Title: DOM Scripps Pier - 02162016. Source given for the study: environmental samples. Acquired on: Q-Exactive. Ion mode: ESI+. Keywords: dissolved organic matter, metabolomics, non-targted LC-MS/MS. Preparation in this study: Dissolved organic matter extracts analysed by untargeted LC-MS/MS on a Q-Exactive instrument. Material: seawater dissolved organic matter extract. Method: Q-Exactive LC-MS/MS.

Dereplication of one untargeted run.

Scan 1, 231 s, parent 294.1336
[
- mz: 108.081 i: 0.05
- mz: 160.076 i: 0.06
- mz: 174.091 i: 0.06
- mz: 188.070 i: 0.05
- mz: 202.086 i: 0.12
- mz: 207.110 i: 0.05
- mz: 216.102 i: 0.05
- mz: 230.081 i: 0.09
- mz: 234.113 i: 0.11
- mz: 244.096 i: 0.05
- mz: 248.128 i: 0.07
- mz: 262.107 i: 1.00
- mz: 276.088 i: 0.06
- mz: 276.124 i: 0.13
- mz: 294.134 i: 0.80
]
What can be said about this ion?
Ion C15H20NO5+, likely [M+H]+ of C15H19NO5; structure open. (p = 0.90).
Peaks:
  108.081 C7H10N+
  160.076 C10H10NO+
  174.091 C11H12NO+
  188.070 C11H10NO2+
  202.086 C12H12NO2+ loss of C3H8O3
  216.102 C13H14NO2+ loss of C2H6O3
  230.081 C13H12NO3+ loss of C2H8O2
  234.113 C13H16NO3+ loss of C2H4O2
  248.128 C14H18NO3+ loss of CH2O2
  262.107 C14H16NO4+ loss of CH4O
  276.124 C15H18NO4+ loss of H2O
  294.134 C15H20NO5+ (precursor)

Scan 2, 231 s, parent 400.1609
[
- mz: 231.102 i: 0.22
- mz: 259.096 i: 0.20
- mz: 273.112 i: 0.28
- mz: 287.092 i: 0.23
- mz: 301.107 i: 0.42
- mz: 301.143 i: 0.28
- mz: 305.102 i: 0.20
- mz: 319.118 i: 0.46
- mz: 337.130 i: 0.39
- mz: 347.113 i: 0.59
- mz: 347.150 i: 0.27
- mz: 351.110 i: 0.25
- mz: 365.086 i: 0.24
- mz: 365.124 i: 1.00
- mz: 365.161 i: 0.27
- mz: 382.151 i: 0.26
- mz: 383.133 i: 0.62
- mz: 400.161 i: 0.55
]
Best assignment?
The ion is C18H26NO9+. (p = 1.00).
Peaks:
  231.102 C14H15O3+
  259.096 C15H15O4+
  273.112 C16H17O4+
  287.092 C16H15O5+
  301.107 C17H17O5+ loss of CH9NO4
  305.102 C16H17O6+ loss of C2H9NO3
  319.118 C17H19O6+ loss of CH7NO3
  337.130 C17H21O7+ loss of CH5NO2
  347.113 C18H19O7+ loss of 2 H2O + NH3
  351.110 C17H19O8+ loss of CH7NO
  365.124 C18H21O8+ loss of H2O + NH3
  382.151 C18H24NO8+ loss of H2O
  383.133 C18H23O9+ loss of NH3
  400.161 C18H26NO9+ (precursor)

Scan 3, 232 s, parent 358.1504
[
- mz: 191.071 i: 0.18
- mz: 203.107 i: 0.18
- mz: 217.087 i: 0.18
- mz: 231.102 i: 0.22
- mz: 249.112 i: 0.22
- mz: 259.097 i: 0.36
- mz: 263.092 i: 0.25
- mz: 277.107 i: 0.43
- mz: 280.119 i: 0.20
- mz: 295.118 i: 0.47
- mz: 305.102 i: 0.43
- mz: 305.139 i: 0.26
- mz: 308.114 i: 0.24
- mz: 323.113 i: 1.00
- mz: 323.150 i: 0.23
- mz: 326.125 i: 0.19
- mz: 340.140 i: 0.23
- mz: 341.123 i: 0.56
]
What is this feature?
The ion is C16H24NO8+. (p = 1.00).
Peaks:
  191.071 C11H11O3+
  203.107 C13H15O2+
  217.087 C13H13O3+
  231.102 C14H15O3+
  249.112 C14H17O4+
  259.097 C15H15O4+ loss of CH9NO4
  263.092 C14H15O5+ loss of C2H9NO3
  277.107 C15H17O5+ loss of CH7NO3
  280.119 C14H18NO5+ loss of C2H6O3
  295.118 C15H19O6+ loss of CH5NO2
  305.102 C16H17O6+ loss of 2 H2O + NH3
  308.114 C15H18NO6+ loss of CH6O2
  323.113 C16H19O7+ loss of H2O + NH3
  326.125 C15H20NO7+ loss of CH4O
  340.140 C16H22NO7+ loss of H2O
  341.123 C16H21O8+ loss of NH3

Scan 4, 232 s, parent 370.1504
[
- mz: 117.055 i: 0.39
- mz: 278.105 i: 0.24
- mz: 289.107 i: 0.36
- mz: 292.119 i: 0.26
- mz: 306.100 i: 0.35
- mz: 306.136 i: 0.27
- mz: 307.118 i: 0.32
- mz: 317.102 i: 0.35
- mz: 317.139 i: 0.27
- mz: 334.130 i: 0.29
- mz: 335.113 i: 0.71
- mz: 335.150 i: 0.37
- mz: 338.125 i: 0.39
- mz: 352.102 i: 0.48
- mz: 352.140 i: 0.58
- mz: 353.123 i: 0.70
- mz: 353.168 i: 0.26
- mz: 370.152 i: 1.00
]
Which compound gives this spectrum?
The ion is C17H24NO8+. (p = 1.00).
Peaks:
  117.055 C5H9O3+
  289.107 C16H17O5+ loss of CH7NO3
  292.119 C15H18NO5+ loss of C2H6O3
  307.118 C16H19O6+ loss of CH5NO2
  317.102 C17H17O6+ loss of 2 H2O + NH3
  334.130 C17H20NO6+ loss of 2 H2O
  335.113 C17H19O7+ loss of H2O + NH3
  338.125 C16H20NO7+ loss of CH4O
  352.140 C17H22NO7+ loss of H2O
  353.123 C17H21O8+ loss of NH3
  370.152 C17H24NO8+ (precursor)

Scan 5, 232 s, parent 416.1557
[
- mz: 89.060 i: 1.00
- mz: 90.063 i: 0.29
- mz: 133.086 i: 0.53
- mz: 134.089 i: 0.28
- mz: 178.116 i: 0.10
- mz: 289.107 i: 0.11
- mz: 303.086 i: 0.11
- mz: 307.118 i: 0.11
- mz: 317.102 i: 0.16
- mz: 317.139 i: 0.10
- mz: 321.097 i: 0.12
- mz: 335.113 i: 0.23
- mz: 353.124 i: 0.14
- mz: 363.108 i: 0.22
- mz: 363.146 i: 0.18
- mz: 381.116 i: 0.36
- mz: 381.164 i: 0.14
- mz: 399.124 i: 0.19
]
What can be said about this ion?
Ion C18H26NO10+, likely [M+NH4]+ of C18H22O10; structure open. (p = 0.94).
Peaks:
  89.060 C4H9O2+
  133.086 C6H13O3+
  289.107 C16H17O5+
  303.086 C16H15O6+
  307.118 C16H19O6+
  317.102 C17H17O6+ loss of CH9NO4
  321.097 C16H17O7+ loss of C2H9NO3
  335.113 C17H19O7+ loss of CH7NO3
  353.124 C17H21O8+ loss of CH5NO2
  363.108 C18H19O8+ loss of 2 H2O + NH3

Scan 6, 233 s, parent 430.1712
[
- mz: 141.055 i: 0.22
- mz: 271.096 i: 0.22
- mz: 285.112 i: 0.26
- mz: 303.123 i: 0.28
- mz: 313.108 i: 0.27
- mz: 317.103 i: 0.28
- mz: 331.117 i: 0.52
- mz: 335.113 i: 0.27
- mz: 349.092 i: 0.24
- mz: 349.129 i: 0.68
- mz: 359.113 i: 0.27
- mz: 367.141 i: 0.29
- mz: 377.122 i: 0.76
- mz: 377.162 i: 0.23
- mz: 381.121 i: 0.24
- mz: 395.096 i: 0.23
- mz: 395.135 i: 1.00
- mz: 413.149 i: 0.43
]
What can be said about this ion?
Ion C19H28NO10+, likely [M+NH4]+ of C19H24O10; structure open. (p = 0.94).
Peaks:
  141.055 C7H9O3+
  271.096 C16H15O4+
  285.112 C17H17O4+
  303.123 C17H19O5+
  313.108 C18H17O5+
  317.103 C17H17O6+
  331.117 C18H19O6+ loss of CH9NO4
  335.113 C17H19O7+ loss of C2H9NO3
  349.092 C17H17O8+ loss of C2H11NO2
  349.129 C18H21O7+ loss of CH7NO3
  359.113 C19H19O7+ loss of H9NO3
  377.122 C19H21O8+ loss of 2 H2O + NH3
  395.135 C19H23O9+ loss of H2O + NH3

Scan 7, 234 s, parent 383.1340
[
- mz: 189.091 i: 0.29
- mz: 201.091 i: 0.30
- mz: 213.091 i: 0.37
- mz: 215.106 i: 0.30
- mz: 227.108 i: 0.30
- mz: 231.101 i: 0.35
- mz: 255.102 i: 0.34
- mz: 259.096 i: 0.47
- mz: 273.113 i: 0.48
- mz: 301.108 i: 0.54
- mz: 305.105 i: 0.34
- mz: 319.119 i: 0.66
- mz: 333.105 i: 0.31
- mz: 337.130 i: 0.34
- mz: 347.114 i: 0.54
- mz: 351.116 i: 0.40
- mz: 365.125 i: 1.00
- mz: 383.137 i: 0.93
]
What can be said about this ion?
No confident match or formula.

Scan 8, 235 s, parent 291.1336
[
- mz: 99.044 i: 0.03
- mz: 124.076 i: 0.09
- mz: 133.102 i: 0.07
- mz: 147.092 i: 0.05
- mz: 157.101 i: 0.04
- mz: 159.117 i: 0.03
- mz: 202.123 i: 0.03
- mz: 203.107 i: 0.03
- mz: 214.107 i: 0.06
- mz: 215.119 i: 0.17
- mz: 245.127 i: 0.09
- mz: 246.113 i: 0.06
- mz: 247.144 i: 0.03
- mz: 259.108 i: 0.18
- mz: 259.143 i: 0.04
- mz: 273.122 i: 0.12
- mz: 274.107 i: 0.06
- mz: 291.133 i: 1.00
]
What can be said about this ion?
The ion is C15H19N2O4+. (p = 0.99).
Peaks:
  99.044 C5H7O2+
  124.076 C7H10NO+
  133.102 C10H13+
  147.092 C9H11N2+
  157.101 C12H13+
  159.117 C12H15+
  202.123 C13H16NO+ loss of C2H3NO3
  203.107 C13H15O2+ loss of C2H4N2O2
  214.107 C10H16NO4+ loss of C5H3N
  215.119 C13H15N2O+ loss of C2H4O3
  246.113 C14H16NO3+ loss of CH3NO
  247.144 C14H19N2O2+ loss of CO2
  259.108 C14H15N2O3+ loss of CH4O
  274.107 C15H16NO4+ loss of NH3
  291.133 C15H19N2O4+ (precursor)

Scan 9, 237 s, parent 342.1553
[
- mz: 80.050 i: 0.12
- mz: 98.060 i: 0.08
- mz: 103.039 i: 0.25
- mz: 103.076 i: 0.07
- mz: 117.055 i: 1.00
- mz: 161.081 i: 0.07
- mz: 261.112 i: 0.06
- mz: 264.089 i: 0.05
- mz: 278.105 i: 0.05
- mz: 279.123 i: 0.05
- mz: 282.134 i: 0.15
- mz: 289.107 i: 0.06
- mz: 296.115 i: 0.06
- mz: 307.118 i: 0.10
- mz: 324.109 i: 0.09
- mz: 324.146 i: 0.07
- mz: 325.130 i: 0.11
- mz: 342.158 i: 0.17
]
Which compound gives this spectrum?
The ion is C16H24NO7+. (p = 0.98).
Peaks:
  80.050 C5H6N+
  98.060 C5H8NO+
  103.039 C4H7O3+
  103.076 C5H11O2+
  117.055 C5H9O3+
  161.081 C7H13O4+
  261.112 C15H17O4+ loss of CH7NO3
  279.123 C15H19O5+ loss of CH5NO2
  282.134 C14H20NO5+ loss of C2H4O2
  289.107 C16H17O5+ loss of 2 H2O + NH3
  307.118 C16H19O6+ loss of H2O + NH3
  324.146 C16H22NO6+ loss of H2O
  342.158 C16H24NO7+ (precursor)

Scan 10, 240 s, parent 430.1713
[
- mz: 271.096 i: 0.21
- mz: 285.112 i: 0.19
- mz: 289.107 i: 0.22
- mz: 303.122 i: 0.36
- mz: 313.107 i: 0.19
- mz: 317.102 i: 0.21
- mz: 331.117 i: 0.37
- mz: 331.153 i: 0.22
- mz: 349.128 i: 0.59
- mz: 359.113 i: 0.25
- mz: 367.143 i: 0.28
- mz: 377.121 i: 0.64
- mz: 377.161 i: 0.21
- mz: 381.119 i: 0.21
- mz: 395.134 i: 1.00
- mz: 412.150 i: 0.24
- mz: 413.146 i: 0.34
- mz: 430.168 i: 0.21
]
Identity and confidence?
Ion C19H28NO10+, likely [M+NH4]+ of C19H24O10; structure open. (p = 0.92).
Peaks:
  271.096 C16H15O4+
  285.112 C17H17O4+
  289.107 C16H17O5+
  303.122 C17H19O5+
  313.107 C18H17O5+
  317.102 C17H17O6+
  331.117 C18H19O6+ loss of CH9NO4
  349.128 C18H21O7+ loss of CH7NO3
  359.113 C19H19O7+ loss of H9NO3
  381.119 C18H21O9+ loss of CH7NO
  395.134 C19H23O9+ loss of H2O + NH3
  413.146 C19H25O10+ loss of NH3
  430.168 C19H28NO10+ (precursor)

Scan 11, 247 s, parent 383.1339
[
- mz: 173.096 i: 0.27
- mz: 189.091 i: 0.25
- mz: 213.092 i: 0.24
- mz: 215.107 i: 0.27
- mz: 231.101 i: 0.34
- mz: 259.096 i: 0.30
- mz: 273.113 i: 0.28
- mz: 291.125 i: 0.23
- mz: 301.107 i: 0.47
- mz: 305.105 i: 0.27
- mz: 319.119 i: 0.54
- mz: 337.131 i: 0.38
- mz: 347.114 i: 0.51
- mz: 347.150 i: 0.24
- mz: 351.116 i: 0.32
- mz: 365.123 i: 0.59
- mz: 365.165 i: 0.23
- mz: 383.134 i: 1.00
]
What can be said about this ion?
The ion is C18H23O9+. (p = 1.00).
Peaks:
  173.096 C12H13O+
  189.091 C12H13O2+
  213.092 C14H13O2+
  215.107 C14H15O2+
  231.101 C14H15O3+
  259.096 C15H15O4+
  273.113 C16H17O4+
  301.107 C17H17O5+ loss of CH6O4
  319.119 C17H19O6+ loss of CH2O2 + H2O
  347.114 C18H19O7+ loss of 2 H2O
  365.123 C18H21O8+ loss of H2O
  383.134 C18H23O9+ (precursor)

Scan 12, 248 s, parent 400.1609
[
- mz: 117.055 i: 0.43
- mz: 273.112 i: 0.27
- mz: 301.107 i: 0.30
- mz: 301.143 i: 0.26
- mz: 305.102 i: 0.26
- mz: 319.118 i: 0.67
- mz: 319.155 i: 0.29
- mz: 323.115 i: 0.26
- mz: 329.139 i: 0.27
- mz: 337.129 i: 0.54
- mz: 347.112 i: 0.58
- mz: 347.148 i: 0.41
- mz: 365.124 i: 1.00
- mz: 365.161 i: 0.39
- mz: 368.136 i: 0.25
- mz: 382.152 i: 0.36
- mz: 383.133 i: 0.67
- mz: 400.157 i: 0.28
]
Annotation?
The ion is C18H26NO9+. (p = 1.00).
Peaks:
  117.055 C5H9O3+
  273.112 C16H17O4+
  301.107 C17H17O5+ loss of CH9NO4
  305.102 C16H17O6+ loss of C2H9NO3
  319.118 C17H19O6+ loss of CH7NO3
  337.129 C17H21O7+ loss of CH5NO2
  347.112 C18H19O7+ loss of 2 H2O + NH3
  365.124 C18H21O8+ loss of H2O + NH3
  368.136 C17H22NO8+ loss of CH4O
  382.152 C18H24NO8+ loss of H2O
  383.133 C18H23O9+ loss of NH3
  400.157 C18H26NO9+ (precursor)

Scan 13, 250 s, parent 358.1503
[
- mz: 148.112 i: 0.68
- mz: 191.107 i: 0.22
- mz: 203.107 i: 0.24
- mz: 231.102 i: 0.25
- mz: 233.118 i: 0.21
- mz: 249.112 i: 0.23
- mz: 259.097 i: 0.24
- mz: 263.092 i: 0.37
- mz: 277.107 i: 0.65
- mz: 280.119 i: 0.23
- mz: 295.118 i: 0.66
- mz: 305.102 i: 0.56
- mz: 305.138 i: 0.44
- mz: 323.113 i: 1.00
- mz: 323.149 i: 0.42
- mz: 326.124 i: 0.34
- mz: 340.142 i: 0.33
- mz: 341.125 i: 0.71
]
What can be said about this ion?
The ion is C16H24NO8+. (p = 1.00).
Peaks:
  191.107 C12H15O2+
  203.107 C13H15O2+
  231.102 C14H15O3+
  233.118 C14H17O3+
  249.112 C14H17O4+
  259.097 C15H15O4+ loss of CH9NO4
  263.092 C14H15O5+ loss of C2H9NO3
  277.107 C15H17O5+ loss of CH7NO3
  280.119 C14H18NO5+ loss of C2H6O3
  295.118 C15H19O6+ loss of CH5NO2
  305.102 C16H17O6+ loss of 2 H2O + NH3
  323.113 C16H19O7+ loss of H2O + NH3
  326.124 C15H20NO7+ loss of CH4O
  341.125 C16H21O8+ loss of NH3

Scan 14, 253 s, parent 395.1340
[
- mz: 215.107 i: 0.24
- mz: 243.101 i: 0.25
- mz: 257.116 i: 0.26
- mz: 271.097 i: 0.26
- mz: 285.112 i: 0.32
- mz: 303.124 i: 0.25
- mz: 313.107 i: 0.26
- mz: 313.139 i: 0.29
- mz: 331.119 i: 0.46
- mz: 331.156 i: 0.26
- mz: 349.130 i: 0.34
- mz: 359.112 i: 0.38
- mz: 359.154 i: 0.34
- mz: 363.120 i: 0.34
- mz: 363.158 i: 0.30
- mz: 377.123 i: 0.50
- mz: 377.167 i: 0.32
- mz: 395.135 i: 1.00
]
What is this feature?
The ion is C19H23O9+. (p = 0.98).
Peaks:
  215.107 C14H15O2+
  243.101 C15H15O3+
  271.097 C16H15O4+
  285.112 C17H17O4+
  303.124 C17H19O5+ loss of C2H4O4
  313.107 C18H17O5+ loss of CH6O4
  331.119 C18H19O6+ loss of CH2O2 + H2O
  349.130 C18H21O7+ loss of CH2O2
  359.112 C19H19O7+ loss of 2 H2O
  377.123 C19H21O8+ loss of H2O
  395.135 C19H23O9+ (precursor)

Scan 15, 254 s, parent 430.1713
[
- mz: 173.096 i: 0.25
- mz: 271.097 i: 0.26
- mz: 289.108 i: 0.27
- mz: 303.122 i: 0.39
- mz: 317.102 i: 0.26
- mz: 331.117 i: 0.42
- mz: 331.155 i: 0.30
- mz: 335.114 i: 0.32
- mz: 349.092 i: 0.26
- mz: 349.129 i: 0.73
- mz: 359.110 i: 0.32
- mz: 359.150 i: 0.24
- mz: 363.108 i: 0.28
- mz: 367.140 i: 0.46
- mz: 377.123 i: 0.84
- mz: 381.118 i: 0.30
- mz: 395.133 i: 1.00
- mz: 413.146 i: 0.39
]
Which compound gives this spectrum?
Ion C19H28NO10+, likely [M+NH4]+ of C19H24O10; structure open. (p = 0.96).
Peaks:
  173.096 C12H13O+
  271.097 C16H15O4+
  289.108 C16H17O5+
  303.122 C17H19O5+
  317.102 C17H17O6+
  331.117 C18H19O6+ loss of CH9NO4
  335.114 C17H19O7+ loss of C2H9NO3
  349.092 C17H17O8+ loss of C2H11NO2
  349.129 C18H21O7+ loss of CH7NO3
  363.108 C18H19O8+ loss of CH9NO2
  367.140 C18H23O8+ loss of CH5NO2
  377.123 C19H21O8+ loss of 2 H2O + NH3
  381.118 C18H21O9+ loss of CH7NO
  395.133 C19H23O9+ loss of H2O + NH3
  413.146 C19H25O10+ loss of NH3

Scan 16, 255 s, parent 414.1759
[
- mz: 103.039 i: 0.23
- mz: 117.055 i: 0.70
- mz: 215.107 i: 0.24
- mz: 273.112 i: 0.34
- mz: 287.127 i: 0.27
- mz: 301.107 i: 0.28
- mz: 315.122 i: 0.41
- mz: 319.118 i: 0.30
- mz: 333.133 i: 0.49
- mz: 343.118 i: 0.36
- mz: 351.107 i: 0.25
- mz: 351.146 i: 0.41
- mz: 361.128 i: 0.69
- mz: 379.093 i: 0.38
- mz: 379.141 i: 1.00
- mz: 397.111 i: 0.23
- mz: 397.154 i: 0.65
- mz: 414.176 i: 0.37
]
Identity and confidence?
The ion is C19H28NO9+. (p = 1.00).
Peaks:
  103.039 C4H7O3+
  117.055 C5H9O3+
  215.107 C14H15O2+
  273.112 C16H17O4+
  287.127 C17H19O4+
  301.107 C17H17O5+
  315.122 C18H19O5+ loss of CH9NO4
  319.118 C17H19O6+ loss of C2H9NO3
  333.133 C18H21O6+ loss of CH7NO3
  343.118 C19H19O6+ loss of H9NO3
  351.107 C17H19O8+ loss of C2H9NO
  351.146 C18H23O7+ loss of CH5NO2
  361.128 C19H21O7+ loss of 2 H2O + NH3
  379.141 C19H23O8+ loss of H2O + NH3
  414.176 C19H28NO9+ (precursor)

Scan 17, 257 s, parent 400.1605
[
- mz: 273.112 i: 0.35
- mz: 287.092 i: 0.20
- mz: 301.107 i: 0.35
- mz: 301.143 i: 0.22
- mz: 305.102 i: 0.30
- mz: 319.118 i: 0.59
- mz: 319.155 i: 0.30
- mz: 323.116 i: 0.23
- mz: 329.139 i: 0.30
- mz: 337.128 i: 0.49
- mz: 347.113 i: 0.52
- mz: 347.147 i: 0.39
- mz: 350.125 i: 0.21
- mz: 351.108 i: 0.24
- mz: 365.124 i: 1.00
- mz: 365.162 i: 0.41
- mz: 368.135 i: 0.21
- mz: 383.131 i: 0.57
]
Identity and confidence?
The ion is C18H26NO9+. (p = 1.00).
Peaks:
  273.112 C16H17O4+
  287.092 C16H15O5+
  301.107 C17H17O5+ loss of CH9NO4
  305.102 C16H17O6+ loss of C2H9NO3
  319.118 C17H19O6+ loss of CH7NO3
  337.128 C17H21O7+ loss of CH5NO2
  347.113 C18H19O7+ loss of 2 H2O + NH3
  350.125 C17H20NO7+ loss of CH6O2
  351.108 C17H19O8+ loss of CH7NO
  365.124 C18H21O8+ loss of H2O + NH3
  368.135 C17H22NO8+ loss of CH4O

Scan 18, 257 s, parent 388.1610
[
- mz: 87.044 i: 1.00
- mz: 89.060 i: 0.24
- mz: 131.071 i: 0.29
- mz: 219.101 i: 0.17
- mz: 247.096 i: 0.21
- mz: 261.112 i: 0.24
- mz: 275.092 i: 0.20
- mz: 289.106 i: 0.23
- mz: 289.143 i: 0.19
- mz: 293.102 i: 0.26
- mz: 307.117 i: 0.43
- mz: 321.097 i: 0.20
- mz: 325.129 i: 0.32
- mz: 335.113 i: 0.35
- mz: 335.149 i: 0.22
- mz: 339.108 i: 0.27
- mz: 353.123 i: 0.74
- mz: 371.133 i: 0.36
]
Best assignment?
Ion C17H26NO9+, likely [M+NH4]+ of C17H22O9; structure open. (p = 0.95).
Peaks:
  87.044 C4H7O2+
  89.060 C4H9O2+
  131.071 C6H11O3+
  219.101 C13H15O3+
  247.096 C14H15O4+
  261.112 C15H17O4+
  275.092 C15H15O5+
  289.106 C16H17O5+ loss of CH9NO4
  293.102 C15H17O6+ loss of C2H9NO3
  307.117 C16H19O6+ loss of CH7NO3
  321.097 C16H17O7+ loss of CH9NO2
  325.129 C16H21O7+ loss of CH5NO2
  335.113 C17H19O7+ loss of 2 H2O + NH3
  339.108 C16H19O8+ loss of CH7NO
  353.123 C17H21O8+ loss of H2O + NH3
  371.133 C17H23O9+ loss of NH3

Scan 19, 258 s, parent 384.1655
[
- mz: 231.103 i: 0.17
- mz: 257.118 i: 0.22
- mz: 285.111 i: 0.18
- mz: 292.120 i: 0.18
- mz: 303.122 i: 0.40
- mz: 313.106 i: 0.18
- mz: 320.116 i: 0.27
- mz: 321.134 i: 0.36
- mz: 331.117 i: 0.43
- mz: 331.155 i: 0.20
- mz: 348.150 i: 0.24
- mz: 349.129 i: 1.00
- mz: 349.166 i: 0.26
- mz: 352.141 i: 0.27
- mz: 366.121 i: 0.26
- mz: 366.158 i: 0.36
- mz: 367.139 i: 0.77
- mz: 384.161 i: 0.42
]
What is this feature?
The ion is C18H26NO8+. (p = 1.00).
Peaks:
  231.103 C14H15O3+
  257.118 C16H17O3+
  303.122 C17H19O5+ loss of CH7NO3
  313.106 C18H17O5+ loss of H9NO3
  321.134 C17H21O6+ loss of CH5NO2
  331.117 C18H19O6+ loss of 2 H2O + NH3
  349.129 C18H21O7+ loss of H2O + NH3
  352.141 C17H22NO7+ loss of CH4O
  367.139 C18H23O8+ loss of NH3

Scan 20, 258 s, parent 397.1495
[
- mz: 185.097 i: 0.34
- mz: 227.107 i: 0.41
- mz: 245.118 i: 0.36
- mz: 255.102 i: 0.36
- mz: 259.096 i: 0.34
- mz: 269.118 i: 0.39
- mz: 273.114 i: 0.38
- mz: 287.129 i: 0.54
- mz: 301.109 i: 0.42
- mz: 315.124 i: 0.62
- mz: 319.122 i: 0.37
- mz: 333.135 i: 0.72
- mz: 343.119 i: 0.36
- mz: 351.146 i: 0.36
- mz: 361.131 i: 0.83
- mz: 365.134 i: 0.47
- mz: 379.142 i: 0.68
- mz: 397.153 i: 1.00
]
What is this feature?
Unknown.

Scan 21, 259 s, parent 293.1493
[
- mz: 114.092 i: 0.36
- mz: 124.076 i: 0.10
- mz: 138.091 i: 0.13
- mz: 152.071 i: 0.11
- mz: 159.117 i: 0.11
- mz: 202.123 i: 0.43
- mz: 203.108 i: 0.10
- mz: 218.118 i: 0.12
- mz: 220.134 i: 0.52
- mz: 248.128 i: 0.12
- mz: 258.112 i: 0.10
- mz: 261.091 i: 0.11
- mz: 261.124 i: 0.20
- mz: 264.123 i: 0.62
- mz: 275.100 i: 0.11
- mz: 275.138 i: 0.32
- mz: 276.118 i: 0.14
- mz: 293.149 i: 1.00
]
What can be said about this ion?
The ion is C15H21N2O4+. (p = 0.99).
Peaks:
  114.092 C6H12NO+
  124.076 C7H10NO+
  138.091 C8H12NO+
  152.071 C8H10NO2+
  159.117 C12H15+
  202.123 C13H16NO+ loss of C2H5NO3
  203.108 C13H15O2+ loss of C2H6N2O2
  218.118 C13H16NO2+ loss of C2H5NO2
  220.134 C13H18NO2+ loss of C2H3NO2
  248.128 C14H18NO3+ loss of CH3NO
  258.112 C15H16NO3+ loss of H2O + NH3
  261.124 C14H17N2O3+ loss of CH4O
  264.123 C14H18NO4+ loss of CH3N
  293.149 C15H21N2O4+ (precursor)

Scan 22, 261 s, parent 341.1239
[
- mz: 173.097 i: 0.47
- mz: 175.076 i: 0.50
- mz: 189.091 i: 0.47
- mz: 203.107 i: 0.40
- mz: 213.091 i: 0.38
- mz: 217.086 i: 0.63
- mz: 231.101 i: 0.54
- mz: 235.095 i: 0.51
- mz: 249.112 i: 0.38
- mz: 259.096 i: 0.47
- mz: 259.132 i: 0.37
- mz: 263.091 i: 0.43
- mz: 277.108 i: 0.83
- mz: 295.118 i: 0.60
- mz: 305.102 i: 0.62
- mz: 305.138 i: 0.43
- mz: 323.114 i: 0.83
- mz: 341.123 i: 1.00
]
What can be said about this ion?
Ion C16H21O8+, likely [M+H]+ of C16H20O8; structure open. (p = 0.94).
Peaks:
  173.097 C12H13O+
  175.076 C11H11O2+
  189.091 C12H13O2+
  203.107 C13H15O2+
  213.091 C14H13O2+
  217.086 C13H13O3+
  231.101 C14H15O3+
  249.112 C14H17O4+ loss of C2H4O4
  259.096 C15H15O4+ loss of CH6O4
  263.091 C14H15O5+ loss of C2H6O3
  277.108 C15H17O5+ loss of CH2O2 + H2O
  295.118 C15H19O6+ loss of CH2O2
  305.102 C16H17O6+ loss of 2 H2O
  323.114 C16H19O7+ loss of H2O
  341.123 C16H21O8+ (precursor)

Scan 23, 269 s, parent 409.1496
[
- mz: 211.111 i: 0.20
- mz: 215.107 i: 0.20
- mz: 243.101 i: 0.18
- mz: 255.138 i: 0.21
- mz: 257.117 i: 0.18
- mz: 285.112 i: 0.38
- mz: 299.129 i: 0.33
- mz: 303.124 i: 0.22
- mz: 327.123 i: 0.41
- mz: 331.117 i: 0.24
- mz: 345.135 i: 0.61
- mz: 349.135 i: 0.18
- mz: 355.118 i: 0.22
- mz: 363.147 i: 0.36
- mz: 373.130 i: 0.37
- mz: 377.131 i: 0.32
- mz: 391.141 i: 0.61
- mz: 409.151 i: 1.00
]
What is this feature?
Ion C20H25O9+, likely [M+H]+ of C20H24O9; structure open. (p = 0.89).
Peaks:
  211.111 C15H15O+
  215.107 C14H15O2+
  243.101 C15H15O3+
  255.138 C17H19O2+
  257.117 C16H17O3+
  285.112 C17H17O4+
  299.129 C18H19O4+
  303.124 C17H19O5+
  327.123 C19H19O5+ loss of CH6O4
  331.117 C18H19O6+ loss of C2H6O3
  345.135 C19H21O6+ loss of CH2O2 + H2O
  355.118 C20H19O6+ loss of 3 H2O
  373.130 C20H21O7+ loss of 2 H2O
  391.141 C20H23O8+ loss of H2O
  409.151 C20H25O9+ (precursor)

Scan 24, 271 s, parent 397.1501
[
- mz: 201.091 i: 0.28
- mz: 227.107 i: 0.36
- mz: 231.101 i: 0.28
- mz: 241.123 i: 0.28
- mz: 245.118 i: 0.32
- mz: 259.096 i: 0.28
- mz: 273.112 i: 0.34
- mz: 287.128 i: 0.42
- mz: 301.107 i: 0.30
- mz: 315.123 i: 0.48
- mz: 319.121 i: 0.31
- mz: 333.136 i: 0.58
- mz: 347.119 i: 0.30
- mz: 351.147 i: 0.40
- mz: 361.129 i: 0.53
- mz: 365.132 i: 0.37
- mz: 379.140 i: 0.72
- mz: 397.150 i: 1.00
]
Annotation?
Ion C19H25O9+, likely [M+H]+ of C19H24O9; structure open. (p = 0.94).
Peaks:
  201.091 C13H13O2+
  227.107 C15H15O2+
  231.101 C14H15O3+
  241.123 C16H17O2+
  245.118 C15H17O3+
  259.096 C15H15O4+
  273.112 C16H17O4+
  287.128 C17H19O4+
  301.107 C17H17O5+ loss of C2H8O4
  315.123 C18H19O5+ loss of CH6O4
  361.129 C19H21O7+ loss of 2 H2O
  379.140 C19H23O8+ loss of H2O
  397.150 C19H25O9+ (precursor)

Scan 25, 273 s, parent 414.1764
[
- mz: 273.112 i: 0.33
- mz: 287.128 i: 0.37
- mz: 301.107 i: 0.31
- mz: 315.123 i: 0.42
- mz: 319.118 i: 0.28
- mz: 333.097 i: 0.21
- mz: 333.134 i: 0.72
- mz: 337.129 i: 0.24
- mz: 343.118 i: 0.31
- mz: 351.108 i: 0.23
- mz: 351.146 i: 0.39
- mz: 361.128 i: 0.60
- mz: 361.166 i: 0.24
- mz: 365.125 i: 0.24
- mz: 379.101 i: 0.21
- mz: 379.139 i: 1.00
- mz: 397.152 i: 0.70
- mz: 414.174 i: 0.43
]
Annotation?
Ion C19H28NO9+, likely [M+NH4]+ of C19H24O9; structure open. (p = 0.96).
Peaks:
  273.112 C16H17O4+
  287.128 C17H19O4+
  301.107 C17H17O5+
  315.123 C18H19O5+ loss of CH9NO4
  319.118 C17H19O6+ loss of C2H9NO3
  333.097 C17H17O7+ loss of C2H11NO2
  333.134 C18H21O6+ loss of CH7NO3
  337.129 C17H21O7+ loss of C2H7NO2
  343.118 C19H19O6+ loss of H9NO3
  351.108 C17H19O8+ loss of C2H9NO
  351.146 C18H23O7+ loss of CH5NO2
  361.128 C19H21O7+ loss of 2 H2O + NH3
  365.125 C18H21O8+ loss of CH7NO
  379.139 C19H23O8+ loss of H2O + NH3
  414.174 C19H28NO9+ (precursor)

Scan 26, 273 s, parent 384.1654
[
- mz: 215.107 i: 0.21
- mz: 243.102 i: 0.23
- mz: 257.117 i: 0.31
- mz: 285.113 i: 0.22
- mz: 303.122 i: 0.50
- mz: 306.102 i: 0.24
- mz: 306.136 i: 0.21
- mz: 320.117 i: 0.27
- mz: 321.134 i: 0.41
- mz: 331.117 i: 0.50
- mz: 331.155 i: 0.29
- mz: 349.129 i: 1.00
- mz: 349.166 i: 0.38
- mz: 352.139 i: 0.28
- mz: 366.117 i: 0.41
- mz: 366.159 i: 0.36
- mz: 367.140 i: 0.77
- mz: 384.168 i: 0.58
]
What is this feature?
The ion is C18H26NO8+. (p = 1.00).
Peaks:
  215.107 C14H15O2+
  243.102 C15H15O3+
  257.117 C16H17O3+
  285.113 C17H17O4+ loss of CH9NO4
  303.122 C17H19O5+ loss of CH7NO3
  321.134 C17H21O6+ loss of CH5NO2
  331.117 C18H19O6+ loss of 2 H2O + NH3
  349.129 C18H21O7+ loss of H2O + NH3
  352.139 C17H22NO7+ loss of CH4O
  367.140 C18H23O8+ loss of NH3
  384.168 C18H26NO8+ (precursor)

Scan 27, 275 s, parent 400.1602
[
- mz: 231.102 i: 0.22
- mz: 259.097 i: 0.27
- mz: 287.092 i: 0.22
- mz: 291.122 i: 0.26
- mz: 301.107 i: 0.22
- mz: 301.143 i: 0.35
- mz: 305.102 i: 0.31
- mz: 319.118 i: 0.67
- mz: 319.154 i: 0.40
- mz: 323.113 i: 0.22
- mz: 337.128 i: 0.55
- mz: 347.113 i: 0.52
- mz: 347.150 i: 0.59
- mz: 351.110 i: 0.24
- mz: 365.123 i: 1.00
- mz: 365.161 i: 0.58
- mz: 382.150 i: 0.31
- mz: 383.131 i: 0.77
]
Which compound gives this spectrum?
The ion is C18H26NO9+. (p = 1.00).
Peaks:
  231.102 C14H15O3+
  259.097 C15H15O4+
  287.092 C16H15O5+
  291.122 C16H19O5+
  301.107 C17H17O5+ loss of CH9NO4
  305.102 C16H17O6+ loss of C2H9NO3
  319.118 C17H19O6+ loss of CH7NO3
  323.113 C16H19O7+ loss of C2H7NO2
  337.128 C17H21O7+ loss of CH5NO2
  347.113 C18H19O7+ loss of 2 H2O + NH3
  365.123 C18H21O8+ loss of H2O + NH3
  382.150 C18H24NO8+ loss of H2O

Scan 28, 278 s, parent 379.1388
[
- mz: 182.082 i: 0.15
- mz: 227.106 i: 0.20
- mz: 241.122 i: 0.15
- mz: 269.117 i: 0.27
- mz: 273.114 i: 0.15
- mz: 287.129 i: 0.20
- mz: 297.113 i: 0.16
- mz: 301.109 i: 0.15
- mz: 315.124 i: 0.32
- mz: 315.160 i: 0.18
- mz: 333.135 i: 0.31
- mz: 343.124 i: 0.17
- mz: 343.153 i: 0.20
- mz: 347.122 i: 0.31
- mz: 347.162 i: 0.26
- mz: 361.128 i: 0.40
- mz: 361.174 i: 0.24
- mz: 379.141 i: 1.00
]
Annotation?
The ion is C19H23O8+. (p = 0.94).
Peaks:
  227.106 C15H15O2+
  241.122 C16H17O2+
  269.117 C17H17O3+
  287.129 C17H19O4+ loss of C2H4O4
  297.113 C18H17O4+ loss of CH6O4
  315.124 C18H19O5+ loss of CH2O2 + H2O
  333.135 C18H21O6+ loss of CH2O2
  361.128 C19H21O7+ loss of H2O
  379.141 C19H23O8+ (precursor)

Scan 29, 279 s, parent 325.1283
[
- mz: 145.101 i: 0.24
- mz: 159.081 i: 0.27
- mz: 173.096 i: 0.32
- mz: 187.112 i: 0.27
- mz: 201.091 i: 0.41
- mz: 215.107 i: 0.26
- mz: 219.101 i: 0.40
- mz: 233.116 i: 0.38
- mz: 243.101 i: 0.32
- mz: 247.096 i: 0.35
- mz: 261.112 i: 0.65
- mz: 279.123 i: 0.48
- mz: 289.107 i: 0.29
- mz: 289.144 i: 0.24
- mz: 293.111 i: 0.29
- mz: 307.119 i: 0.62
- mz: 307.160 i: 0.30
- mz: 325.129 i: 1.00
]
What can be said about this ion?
The ion is C16H21O7+. (p = 1.00).
Peaks:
  145.101 C11H13+
  159.081 C11H11O+
  173.096 C12H13O+
  187.112 C13H15O+
  201.091 C13H13O2+
  215.107 C14H15O2+
  219.101 C13H15O3+
  243.101 C15H15O3+ loss of CH6O4
  261.112 C15H17O4+ loss of CH2O2 + H2O
  279.123 C15H19O5+ loss of CH2O2
  289.107 C16H17O5+ loss of 2 H2O
  307.119 C16H19O6+ loss of H2O
  325.129 C16H21O7+ (precursor)
